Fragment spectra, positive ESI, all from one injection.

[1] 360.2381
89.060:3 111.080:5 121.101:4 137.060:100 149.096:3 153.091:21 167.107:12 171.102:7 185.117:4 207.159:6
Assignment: Ion C18H34NO6+, likely [M+NH4]+ of C18H30O6; structure open. (p = 0.97). It comes off at 8.5 min.
Chance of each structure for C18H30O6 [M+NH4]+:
- CCCCOCCOCCOCCOCc1ccc(O)c(OC)c1 (in silico) (10%)
- other (90%)
Peak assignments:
- m/z 111.080 C7H11O+
- m/z 137.060 C8H9O2+
- m/z 153.091 C9H13O2+
- m/z 167.107 C10H15O2+
- m/z 171.102 C9H15O3+
- m/z 207.159 C10H23O4+

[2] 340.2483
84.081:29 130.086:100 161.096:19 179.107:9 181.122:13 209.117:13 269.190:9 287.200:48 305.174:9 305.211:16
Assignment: The ion is C19H34NO4+. (p = 1.00). It comes off at 8.6 min.
Peak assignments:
- m/z 161.096 C11H13O+
- m/z 179.107 C11H15O2+
- m/z 181.122 C11H17O2+
- m/z 209.117 C12H17O3+
- m/z 269.190 C19H25O+
- m/z 287.200 C19H27O2+
- m/z 305.211 C19H29O3+

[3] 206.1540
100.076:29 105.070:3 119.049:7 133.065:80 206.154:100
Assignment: Ion C13H20NO+, likely [M+H]+ of C13H19NO; structure open. Likely class: Benzene and substituted derivatives. (p = 0.99). It comes off at 8.6 min.
Peak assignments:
- m/z 100.076 C5H10NO+
- m/z 119.049 C8H7O+
- m/z 133.065 C9H9O+
- m/z 206.154 C13H20NO+ precursor

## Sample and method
Source given for the study: environmental samples
MS platform: Q Exactive
Study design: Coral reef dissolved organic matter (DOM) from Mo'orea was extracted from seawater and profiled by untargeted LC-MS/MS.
Setting: coral reef, Mo'orea
Method: Q Exactive LC-MS/MS, PPL extract
Material: seawater DOM (PPL extract)
Data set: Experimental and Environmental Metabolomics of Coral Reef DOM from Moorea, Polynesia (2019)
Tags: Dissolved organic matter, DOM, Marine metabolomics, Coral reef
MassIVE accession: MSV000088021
